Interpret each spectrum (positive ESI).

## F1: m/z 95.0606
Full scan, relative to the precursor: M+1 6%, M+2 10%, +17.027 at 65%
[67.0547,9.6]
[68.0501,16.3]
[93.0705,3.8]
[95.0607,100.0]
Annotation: Ion C5H7N2+, likely [M+H]+ of C5H6N2; structure open. Estimated probability 0.93. Retention time: 17.5 min. CE 35.
Structure candidates for C5H6N2 [M+H]+, most likely first: 2-methylpyrazine, Cc1cnccn1 0.37 | other 0.63
Annotated peaks: 68.0501 C4H6N+ loss of HCN | 95.0607 C5H7N2+ precursor

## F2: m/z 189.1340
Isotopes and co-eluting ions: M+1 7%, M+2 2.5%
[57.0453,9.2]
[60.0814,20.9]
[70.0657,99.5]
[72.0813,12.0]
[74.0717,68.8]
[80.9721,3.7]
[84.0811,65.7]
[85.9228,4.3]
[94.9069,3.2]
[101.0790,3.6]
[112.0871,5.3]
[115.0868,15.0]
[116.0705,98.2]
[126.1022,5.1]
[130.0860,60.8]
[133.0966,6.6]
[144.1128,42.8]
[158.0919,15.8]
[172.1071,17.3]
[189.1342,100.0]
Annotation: Level 3: C7H16N4O2 | [M+H]+ | Targinine or isomer | N=C(NC)NCCCC(N)C(=O)O. Belongs to Organic acids and derivatives / Carboxylic acids and derivatives. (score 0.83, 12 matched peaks). Retention time: 12.2 min. CE 35.
Annotated peaks: 57.0453 C2H5N2+ | 70.0657 C4H8N+ | 72.0813 C4H10N+ | 112.0871 C5H10N3+ loss of C2H7NO2 | 115.0868 C5H11N2O+ loss of C2H6N2O | 116.0705 C5H10NO2+ loss of C2H7N3 | 126.1022 C6H12N3+ loss of CH5NO2 | 133.0966 C5H13N2O2+ loss of C2H4N2 | 144.1128 C6H14N3O+ loss of CH3NO | 158.0919 C6H12N3O2+ loss of CH5N | 172.1071 C7H14N3O2+ loss of NH3 | 189.1342 C7H17N4O2+ precursor

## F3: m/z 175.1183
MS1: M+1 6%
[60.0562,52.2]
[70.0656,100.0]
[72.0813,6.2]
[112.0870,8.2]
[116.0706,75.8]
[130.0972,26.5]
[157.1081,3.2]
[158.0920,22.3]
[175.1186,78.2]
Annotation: Neutral formula C6H14N4O2 ([M+H]+); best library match Arginine, SMILES NC(N)=NCCCC(N)C(=O)O. Retention time: 13.9 min. CE 35.
Annotated peaks: 70.0656 C4H8N+ | 72.0813 C4H10N+ | 112.0870 C5H10N3+ loss of CH5NO2 | 116.0706 C5H10NO2+ loss of CH5N3 | 130.0972 C5H12N3O+ loss of CH3NO | 157.1081 C6H13N4O+ loss of H2O | 158.0920 C6H12N3O2+ loss of NH3 | 175.1186 C6H15N4O2+ precursor

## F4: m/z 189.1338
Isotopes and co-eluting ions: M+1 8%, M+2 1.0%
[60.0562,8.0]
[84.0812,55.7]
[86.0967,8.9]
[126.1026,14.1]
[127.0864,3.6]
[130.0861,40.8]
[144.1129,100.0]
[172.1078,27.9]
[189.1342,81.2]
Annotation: Homoarginine, C7H16N4O2, [M+H]+, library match (level 2). SMILES N=C(N)NCCCCC(N)C(=O)O. (Carboxylic acids and derivatives). Retention time: 14.3 min. CE 35.
Annotated peaks: 84.0812 C5H10N+ | 86.0967 C5H12N+ | 126.1026 C6H12N3+ loss of CH5NO2 | 127.0864 C6H11N2O+ loss of CH6N2O | 130.0861 C6H12NO2+ loss of CH5N3 | 144.1129 C6H14N3O+ loss of CH3NO | 172.1078 C7H14N3O2+ loss of NH3 | 189.1342 C7H17N4O2+ precursor

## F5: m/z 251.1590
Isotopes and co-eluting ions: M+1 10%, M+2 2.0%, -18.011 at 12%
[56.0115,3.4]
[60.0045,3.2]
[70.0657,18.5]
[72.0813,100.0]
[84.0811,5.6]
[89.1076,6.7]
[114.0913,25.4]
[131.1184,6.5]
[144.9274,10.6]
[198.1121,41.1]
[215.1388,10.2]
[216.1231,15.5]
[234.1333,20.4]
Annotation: Ion C10H23N2O5+, likely [M+H]+ of C10H22N2O5; structure open. Estimated probability 0.97. Retention time: 14.5 min. CE 35.
Structure candidates for C10H22N2O5 [M+H]+, most likely first: NCCCCNCC(=O)C(O)C(O)C(O)CO (in silico) 0.05 | NCCCCNC1C(O)OC(CO)C(O)C1O (in silico) 0.04 | NCCCCNCC1(O)OC(CO)C(O)C1O (in silico) 0.04 | NCCCCNC(C=O)C(O)C(O)C(O)CO (in silico) 0.03 | other 0.84
Annotated peaks: 70.0657 C4H8N+ | 72.0813 C4H10N+ | 84.0811 C5H10N+ | 89.1076 C4H13N2+ | 114.0913 C6H12NO+ | 131.1184 C6H15N2O+ | 198.1121 C10H16NO3+ loss of 2 H2O + NH3 | 215.1388 C10H19N2O3+ loss of 2 H2O | 216.1231 C10H18NO4+ loss of H2O + NH3 | 234.1333 C10H20NO5+ loss of NH3

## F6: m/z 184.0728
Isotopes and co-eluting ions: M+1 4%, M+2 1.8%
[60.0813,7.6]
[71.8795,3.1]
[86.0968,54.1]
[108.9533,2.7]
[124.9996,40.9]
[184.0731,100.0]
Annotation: C5H15NO4P, seen as [M]+; assigned to Phosphocholine, C[N+](C)(C)CCOP(=O)([O-])O. Estimated probability 0.96. Retention time: 10.3 min. CE 35.
Structure candidates for C5H14NO4P [M]+, most likely first: Phosphocholine, C[N+](C)(C)CCOP(=O)([O-])O 0.96 | other 0.04
Annotated peaks: 60.0813 C3H10N+ protonated trimethylamine | 86.0968 C5H12N+ loss of H3PO4 | 124.9996 C2H6O4P+ loss of C3H9N | 184.0731 C5H15NO4P+ precursor

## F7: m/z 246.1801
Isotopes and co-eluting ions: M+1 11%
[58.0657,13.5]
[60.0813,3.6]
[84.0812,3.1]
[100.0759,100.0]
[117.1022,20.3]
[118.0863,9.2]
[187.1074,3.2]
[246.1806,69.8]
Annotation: Ion C11H24N3O3+, likely [M]+ of C11H24N3O3; structure open. Class: Carboxylic acids and derivatives. Estimated probability 0.71. Retention time: 14.2 min. CE 35.
Structure candidates for C11H24N3O3 [M]+, most likely first: C[N+](C)(C)CC(=O)NCCCCC(N)C(=O)O 0.22 | C[N+](C)(C)CC(=O)NC(CCCCN)C(=O)O (in silico) 0.12 | other 0.66
Annotated peaks: 58.0657 C3H8N+ | 100.0759 C5H10NO+ | 117.1022 C5H13N2O+ | 118.0863 C5H12NO2+ | 246.1806 C11H24N3O3+ precursor

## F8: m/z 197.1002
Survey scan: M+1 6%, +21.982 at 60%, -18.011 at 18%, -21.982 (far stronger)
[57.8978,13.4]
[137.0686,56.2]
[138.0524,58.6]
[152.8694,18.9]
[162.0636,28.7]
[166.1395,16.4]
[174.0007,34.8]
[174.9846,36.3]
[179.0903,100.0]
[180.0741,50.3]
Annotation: Tentative: Arginine (C6H14N4O2, [M+Na]+), NC(N)=NCCCC(N)C(=O)O, or a close isomer. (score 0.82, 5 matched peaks). Retention time: 13.5 min. CE 35.
Annotated peaks: 137.0686 C5H10N2NaO+ loss of CH4N2O | 138.0524 C5H9NNaO2+ loss of CH5N3 | 179.0903 C6H12N4NaO+ loss of H2O | 180.0741 C6H11N3NaO2+ loss of NH3

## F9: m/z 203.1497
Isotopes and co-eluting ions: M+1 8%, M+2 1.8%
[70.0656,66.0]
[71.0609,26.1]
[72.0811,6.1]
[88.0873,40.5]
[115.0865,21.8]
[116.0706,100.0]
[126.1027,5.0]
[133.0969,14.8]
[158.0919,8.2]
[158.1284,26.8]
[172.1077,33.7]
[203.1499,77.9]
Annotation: Symmetric dimethylarginine, C8H18N4O2, [M+H]+, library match (level 2). SMILES CN=C(NC)NCCCC(N)C(=O)O Ambiguous: N,N-dimethylarginine (CN(C)C(=N)NCCCC(N)C(=O)O) fits too. Compound class: Organic acids and derivatives / Carboxylic acids and derivatives. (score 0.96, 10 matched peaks). Retention time: 10.9 min. CE 35.
Annotated peaks: 70.0656 C4H8N+ | 71.0609 C3H7N2+ | 72.0811 C4H10N+ | 88.0873 C3H10N3+ | 115.0865 C5H11N2O+ loss of C3H8N2O | 116.0706 C5H10NO2+ loss of C3H9N3 | 126.1027 C6H12N3+ loss of C2H7NO2 | 133.0969 C5H13N2O2+ loss of C3H6N2 | 158.1284 C7H16N3O+ loss of CH3NO | 172.1077 C7H14N3O2+ loss of CH5N | 203.1499 C8H19N4O2+ precursor

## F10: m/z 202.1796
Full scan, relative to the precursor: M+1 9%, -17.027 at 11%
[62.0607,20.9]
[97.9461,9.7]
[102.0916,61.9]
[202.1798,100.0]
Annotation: Composition C11H24NO2+; not identified further. Estimated probability 0.98. Retention time: 18.0 min. CE 35.
Structure candidates for C11H23NO2 [M+H]+, most likely first: 4-Hydroxy-1-(2-hydroxyethyl)-2,2,6,6-tetramethylpiperidine, CC1(C)CC(O)CC(C)(C)N1CCO 0.46 | other 0.54
Annotated peaks: 62.0607 C2H8NO+ | 102.0916 C5H12NO+ | 202.1798 C11H24NO2+ precursor

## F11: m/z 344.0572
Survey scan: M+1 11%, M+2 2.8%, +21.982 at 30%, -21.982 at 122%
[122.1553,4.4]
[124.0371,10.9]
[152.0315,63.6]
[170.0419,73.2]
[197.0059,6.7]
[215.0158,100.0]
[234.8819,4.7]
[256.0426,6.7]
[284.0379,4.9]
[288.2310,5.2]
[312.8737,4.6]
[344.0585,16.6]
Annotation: Ion C11H15NNaO10+, likely [M+Na]+ of C11H15NO10; structure open. Class: Carboxylic acids and derivatives. Estimated probability 0.97. Retention time: 12.7 min. CE 35.
Structure candidates for C11H15NO10 [M+Na]+, most likely first: O=C(O)CCC(NC(=O)CC(O)(CC(=O)O)C(=O)O)C(=O)O 0.16 | O=C(O)CCC(NC(=O)C(O)(CC(=O)O)CC(=O)O)C(=O)O 0.05 | NC(CCC(=O)OC(CC(=O)O)(CC(=O)O)C(=O)O)C(=O)O 0.05 | NC(CCC(=O)O)C(=O)OC(CC(=O)O)(CC(=O)O)C(=O)O 0.04 | other 0.70
Annotated peaks: 124.0371 C4H7NNaO2+ | 152.0315 C5H7NNaO3+ | 170.0419 C5H9NNaO4+ | 197.0059 C6H6NaO6+ | 215.0158 C6H8NaO7+ | 256.0426 C8H11NNaO7+ loss of C3H4O3 | 284.0379 C9H11NNaO8+ loss of C2H4O2 | 344.0585 C11H15NNaO10+ precursor

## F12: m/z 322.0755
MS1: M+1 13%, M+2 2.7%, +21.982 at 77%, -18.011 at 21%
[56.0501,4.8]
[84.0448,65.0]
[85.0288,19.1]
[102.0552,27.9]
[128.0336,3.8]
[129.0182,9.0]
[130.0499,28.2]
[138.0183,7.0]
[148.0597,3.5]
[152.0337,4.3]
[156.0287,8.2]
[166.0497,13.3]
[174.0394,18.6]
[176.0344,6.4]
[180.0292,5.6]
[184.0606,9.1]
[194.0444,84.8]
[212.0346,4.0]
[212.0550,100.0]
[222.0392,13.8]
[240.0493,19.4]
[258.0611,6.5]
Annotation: Ion C11H16NO10+, likely [M+H]+ of C11H15NO10; structure open. Class: Carboxylic acids and derivatives. Estimated probability 1.00. Retention time: 12.6 min. CE 35.
Structure candidates for C11H15NO10 [M+H]+, most likely first: O=C(O)CCC(NC(=O)CC(O)(CC(=O)O)C(=O)O)C(=O)O 0.30 | O=C(O)CCC(NC(=O)C(O)(CC(=O)O)CC(=O)O)C(=O)O 0.23 | NC(CCC(=O)O)C(=O)OC(CC(=O)O)(CC(=O)O)C(=O)O 0.05 | other 0.42
Annotated peaks: 56.0501 C3H6N+ | 84.0448 C4H6NO+ | 85.0288 C4H5O2+ | 102.0552 C4H8NO2+ | 129.0182 C5H5O4+ | 130.0499 C5H8NO3+ | 138.0183 C6H4NO3+ | 152.0337 C7H6NO3+ | 156.0287 C6H6NO4+ | 166.0497 C8H8NO3+ | 174.0394 C6H8NO5+ | 176.0344 C9H6NO3+ | 180.0292 C8H6NO4+ | 184.0606 C8H10NO4+ | 194.0444 C9H8NO4+ | 212.0550 C9H10NO5+ | 222.0392 C10H8NO5+ | 240.0493 C10H10NO6+ loss of CH6O4 | 258.0611 C10H12NO7+ loss of CH2O2 + H2O

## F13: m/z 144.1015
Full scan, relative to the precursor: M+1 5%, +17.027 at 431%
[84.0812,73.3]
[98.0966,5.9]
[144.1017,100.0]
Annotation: Composition C7H14NO2+; not identified further. Estimated probability 0.99. Retention time: 12.1 min. CE 35.
Annotated peaks: 84.0812 C5H10N+ loss of C2H4O2 | 98.0966 C6H12N+ loss of CH2O2 | 144.1017 C7H14NO2+ precursor

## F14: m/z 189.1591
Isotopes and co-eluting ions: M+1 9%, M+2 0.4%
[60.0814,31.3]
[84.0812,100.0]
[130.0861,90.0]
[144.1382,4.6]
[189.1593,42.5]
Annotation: Composition C9H21N2O2+; not identified further. Class: Carboxylic acids and derivatives. Estimated probability 1.00. Retention time: 11.7 min. CE 35.
Annotated peaks: 60.0814 C3H10N+ | 84.0812 C5H10N+ | 130.0861 C6H12NO2+ loss of C3H9N | 144.1382 C8H18NO+ loss of CH3NO | 189.1593 C9H21N2O2+ precursor

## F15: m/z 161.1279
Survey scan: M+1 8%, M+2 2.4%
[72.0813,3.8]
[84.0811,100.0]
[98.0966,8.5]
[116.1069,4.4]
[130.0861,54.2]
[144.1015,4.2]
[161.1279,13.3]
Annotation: C7H16N2O2, seen as [M+H]+. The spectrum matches N-Methyllysine, CNCCCCC(N)C(=O)O (MSI level 2). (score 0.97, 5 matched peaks). Retention time: 12.4 min. CE 35.
Annotated peaks: 84.0811 C5H10N+ loss of C2H7NO2 | 98.0966 C6H12N+ loss of CH5NO2 | 116.1069 C6H14NO+ loss of CH3NO | 130.0861 C6H12NO2+ loss of CH5N | 144.1015 C7H14NO2+ loss of NH3 | 161.1279 C7H17N2O2+ precursor

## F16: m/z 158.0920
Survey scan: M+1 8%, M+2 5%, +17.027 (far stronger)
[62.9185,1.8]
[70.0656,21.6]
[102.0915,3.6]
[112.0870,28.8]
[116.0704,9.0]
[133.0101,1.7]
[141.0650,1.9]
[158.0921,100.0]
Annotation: Composition C6H12N3O2+; not identified further. Class: Carboxylic acids and derivatives. Estimated probability 1.00. Retention time: 13.5 min. CE 35.
Annotated peaks: 70.0656 C4H8N+ loss of C2H4N2O2 | 102.0915 C5H12NO+ loss of CN2O | 112.0870 C5H10N3+ loss of CH2O2 | 116.0704 C5H10NO2+ loss of CH2N2 | 141.0650 C6H9N2O2+ loss of NH3 | 158.0921 C6H12N3O2+ precursor

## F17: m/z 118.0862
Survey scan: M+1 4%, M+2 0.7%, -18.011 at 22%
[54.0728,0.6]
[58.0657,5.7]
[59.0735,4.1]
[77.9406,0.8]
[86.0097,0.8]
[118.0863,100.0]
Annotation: Composition C5H12NO2+; not identified further. Class: Carboxylic acids and derivatives. Estimated probability 1.00. Retention time: 17.6 min. CE 35.
Annotated peaks: 58.0657 C3H8N+ loss of C2H4O2 | 118.0863 C5H12NO2+ precursor

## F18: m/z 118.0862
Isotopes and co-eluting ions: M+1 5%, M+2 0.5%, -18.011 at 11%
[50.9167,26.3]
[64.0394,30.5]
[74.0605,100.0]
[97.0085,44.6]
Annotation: Composition C5H12NO2+; not identified further. Estimated probability 0.99. Retention time: 10.2 min. CE 35.
Annotated peaks: 64.0394 CH6NO2+ loss of C4H6 | 74.0605 C3H8NO+ loss of C2H4O

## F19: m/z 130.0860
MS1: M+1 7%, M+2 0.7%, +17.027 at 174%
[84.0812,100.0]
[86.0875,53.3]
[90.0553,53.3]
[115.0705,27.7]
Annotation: Composition C6H12NO2+; not identified further. Estimated probability 0.99. Retention time: 12.8 min. CE 35.
Structure candidates for C6H11NO2 [M+H]+, most likely first: 2-(prop-1-en-2-ylamino)propanoic acid, C=C(C)NC(C)C(=O)O 0.22 | cycloleucine, NC1(C(=O)O)CCCC1 0.04 | Pipecolic acid, O=C(O)C1CCCCN1 0.04 | other 0.70
Annotated peaks: 84.0812 C5H10N+ loss of CH2O2 | 90.0553 C3H8NO2+ loss of C3H4

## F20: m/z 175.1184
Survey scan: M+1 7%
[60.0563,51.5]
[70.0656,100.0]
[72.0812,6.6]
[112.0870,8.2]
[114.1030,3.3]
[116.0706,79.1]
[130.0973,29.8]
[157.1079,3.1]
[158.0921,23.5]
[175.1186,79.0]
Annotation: [M+H]+ of Arginine (C6H14N4O2); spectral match. NC(N)=NCCCC(N)C(=O)O. Retention time: 13.5 min. CE 35.
Annotated peaks: 70.0656 C4H8N+ | 72.0812 C4H10N+ | 112.0870 C5H10N3+ loss of CH5NO2 | 114.1030 C5H12N3+ loss of CH3NO2 | 116.0706 C5H10NO2+ loss of CH5N3 | 130.0973 C5H12N3O+ loss of CH3NO | 157.1079 C6H13N4O+ loss of H2O | 158.0921 C6H12N3O2+ loss of NH3 | 175.1186 C6H15N4O2+ precursor

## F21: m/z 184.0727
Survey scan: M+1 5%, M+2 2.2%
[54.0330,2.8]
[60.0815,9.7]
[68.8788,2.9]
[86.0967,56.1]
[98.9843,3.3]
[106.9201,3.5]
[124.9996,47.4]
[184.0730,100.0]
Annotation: C5H15NO4P, seen as [M]+; assigned to Phosphocholine, C[N+](C)(C)CCOP(=O)([O-])O. Estimated probability 0.96. Retention time: 10.7 min. CE 35.
Structure candidates for C5H14NO4P [M]+, most likely first: Phosphocholine, C[N+](C)(C)CCOP(=O)([O-])O 0.96 | other 0.04
Annotated peaks: 54.0330 C3H4N+ | 60.0815 C3H10N+ protonated trimethylamine | 86.0967 C5H12N+ loss of H3PO4 | 98.9843 H4O4P+ loss of C5H11N | 124.9996 C2H6O4P+ loss of C3H9N | 184.0730 C5H15NO4P+ precursor

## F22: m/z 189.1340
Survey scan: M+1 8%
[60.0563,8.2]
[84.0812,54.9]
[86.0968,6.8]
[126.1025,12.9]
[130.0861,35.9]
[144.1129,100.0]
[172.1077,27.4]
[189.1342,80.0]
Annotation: Level 2: Homoarginine | C7H16N4O2 | [M+H]+ | C(=O)(O)C(N)CCCCNC(=N)N. Retention time: 14.6 min. CE 35.
Annotated peaks: 84.0812 C5H10N+ | 86.0968 C5H12N+ | 126.1025 C6H12N3+ loss of CH5NO2 | 130.0861 C6H12NO2+ loss of CH5N3 | 144.1129 C6H14N3O+ loss of CH3NO | 172.1077 C7H14N3O2+ loss of NH3 | 189.1342 C7H17N4O2+ precursor

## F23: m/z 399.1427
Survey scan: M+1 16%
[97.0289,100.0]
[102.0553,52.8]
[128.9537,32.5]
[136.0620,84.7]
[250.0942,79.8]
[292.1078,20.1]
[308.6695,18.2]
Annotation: Composition C15H23N6O5S+; not identified further. Class: 5'-deoxyribonucleosides. Estimated probability 1.00. Retention time: 10.2 min. CE 35.
Annotated peaks: 97.0289 C5H5O2+ | 102.0553 C4H8NO2+ | 136.0620 C5H6N5+ | 250.0942 C10H12N5O3+ | 292.1078 C9H18N5O4S+

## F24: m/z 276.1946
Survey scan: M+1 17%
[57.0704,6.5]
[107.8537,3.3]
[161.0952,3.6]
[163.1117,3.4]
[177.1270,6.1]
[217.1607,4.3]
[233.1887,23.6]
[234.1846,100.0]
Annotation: Composition C17H26NO2+; not identified further. Estimated probability 0.99. Retention time: 11.0 min. CE 35.
Annotated peaks: 57.0704 C4H9+ | 177.1270 C12H17O+ loss of C5H9NO | 233.1887 C16H25O+ loss of HNCO | 234.1846 C15H24NO+ loss of C2H2O

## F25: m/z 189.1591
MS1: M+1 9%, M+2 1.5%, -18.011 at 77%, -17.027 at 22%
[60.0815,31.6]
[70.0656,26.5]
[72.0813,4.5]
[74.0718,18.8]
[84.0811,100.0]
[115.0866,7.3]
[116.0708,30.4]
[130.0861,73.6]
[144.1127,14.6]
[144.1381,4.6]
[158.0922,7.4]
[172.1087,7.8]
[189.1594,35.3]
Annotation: Composition C9H21N2O2+; not identified further. Class: Carboxylic acids and derivatives. Estimated probability 1.00. Retention time: 12.1 min. CE 35.
Annotated peaks: 60.0815 C3H10N+ | 70.0656 C4H8N+ | 72.0813 C4H10N+ | 84.0811 C5H10N+ | 115.0866 C5H11N2O+ loss of C4H10O | 116.0708 C5H10NO2+ loss of C4H11N | 130.0861 C6H12NO2+ loss of C3H9N | 144.1381 C8H18NO+ loss of CH3NO | 189.1594 C9H21N2O2+ precursor

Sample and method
Source: Mus musculus
Mass spectrometer: Thermo Q Exactive Orbitrap
Preparation in this study: Tissue homogenized in cold 80% methanol, dried, reconstituted in 50% acetonitrile; HILIC (ZIC-pHILIC) on Vanquish UHPLC with Q Exactive, polarity switching, 13C-glucose tracing.
Genotype: wild type
Material: placenta
Method: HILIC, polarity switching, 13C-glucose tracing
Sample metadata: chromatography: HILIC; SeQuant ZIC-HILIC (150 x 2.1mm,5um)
Project: Atlas of fetal metabolism during mid-to-late gestation and diabetic pregnancy. Dynamic Labelling experiment.
